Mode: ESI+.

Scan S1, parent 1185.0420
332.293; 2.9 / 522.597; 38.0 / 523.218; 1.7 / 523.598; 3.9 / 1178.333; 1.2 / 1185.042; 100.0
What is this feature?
No annotation. Observed at 7.6 min.

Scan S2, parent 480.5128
41.038; 9.2 C3H5+ / 43.053; 60.2 / 55.053; 5.3 C4H7+ / 57.069; 100.0 C4H9+ / 69.069; 3.5 / 71.085; 46.2 C5H11+ / 85.100; 15.2 / 88.075; 20.5 C4H10NO+ /
102.091; 10.5 C5H12NO+ / 109.101; 3.7 / 130.124; 3.2 / 228.231; 12.6 C14H30NO+ / 242.245; 6.7 / 256.263; 37.1 C16H34NO+ / 256.297; 4.8 / 271.320; 3.2 /
284.295; 8.8 C18H38NO+ / 308.333; 3.3 / 480.514; 84.3 precursor
What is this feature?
C32H66NO+; most likely C32H65NO as [M+H]+. No structure assigned. Likely class: Fatty Acyls. Observed at 7.6 min.
Candidates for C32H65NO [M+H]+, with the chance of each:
  N-hexadecylhexadecanamide, CCCCCCCCCCCCCCCCNC(=O)CCCCCCCCCCCCCCC: 30%
  N-octadecyltetradecanamide, CCCCCCCCCCCCCCCCCCNC(=O)CCCCCCCCCCCCC: 18%
  not listed: 52%

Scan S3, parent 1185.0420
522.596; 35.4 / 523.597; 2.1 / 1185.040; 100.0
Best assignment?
No annotation. Observed at 7.7 min.

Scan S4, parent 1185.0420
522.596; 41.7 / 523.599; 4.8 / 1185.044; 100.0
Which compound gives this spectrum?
Unknown. Observed at 7.8 min.

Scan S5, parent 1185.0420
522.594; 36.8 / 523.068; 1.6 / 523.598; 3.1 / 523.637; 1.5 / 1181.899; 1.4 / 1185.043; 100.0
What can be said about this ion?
No annotation. Observed at 7.8 min.

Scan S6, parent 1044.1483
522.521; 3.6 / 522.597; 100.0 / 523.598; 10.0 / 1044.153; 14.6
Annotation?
Unassigned. Observed at 8.1 min.

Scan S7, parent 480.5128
43.053; 53.7 C3H7+ / 46.028; 4.7 CH4NO+ / 55.053; 8.1 C4H7+ / 57.069; 100.0 C4H9+ / 71.085; 37.3 C5H11+ / 84.079; 4.5 / 85.100; 10.6 C6H13+ / 256.265; 6.6 /
256.299; 6.4 C17H38N+ / 480.519; 3.3
What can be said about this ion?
Ion formula C32H66NO+; adduct and structure open. Likely class: Fatty Acyls. Observed at 8.2 min.

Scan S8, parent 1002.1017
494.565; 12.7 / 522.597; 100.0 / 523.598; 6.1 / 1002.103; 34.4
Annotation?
Not annotated. Observed at 8.2 min.

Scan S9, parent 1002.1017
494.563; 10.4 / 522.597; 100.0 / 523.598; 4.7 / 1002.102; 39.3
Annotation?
Not annotated. Observed at 8.2 min.

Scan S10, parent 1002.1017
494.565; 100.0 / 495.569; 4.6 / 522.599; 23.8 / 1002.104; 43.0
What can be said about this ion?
No confident match or formula. Observed at 8.5 min.

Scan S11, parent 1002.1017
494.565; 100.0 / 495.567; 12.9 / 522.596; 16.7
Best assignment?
Not annotated. Observed at 8.5 min.

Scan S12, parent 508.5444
71.085; 1.5 C5H11+ / 242.282; 0.8 C16H36N+ / 268.300; 1.6 C18H38N+ / 298.306; 0.6 / 508.544; 100.0 precursor
What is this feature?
Ion formula C34H70NO+; adduct and structure open. Observed at 8.7 min.
Candidates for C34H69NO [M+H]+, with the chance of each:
  N-hexadecyloctadecanamide, CCCCCCCCCCCCCCCCCC(=O)NCCCCCCCCCCCCCCCC: 39%
  N-octadecylhexadecanamide, CCCCCCCCCCCCCCCCCCNC(=O)CCCCCCCCCCCCCCC: 5%
  N,N-dioctyloctadecanamide, CCCCCCCCCCCCCCCCCC(=O)N(CCCCCCCC)CCCCCCCC: 5%
  not listed: 51%

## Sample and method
Source: Phaeobacter piscinae
Acquired on: 6540 Q-TOF LC/MS
Genome: PRJNA266107
Time: 17 h
Strain: S26
Title: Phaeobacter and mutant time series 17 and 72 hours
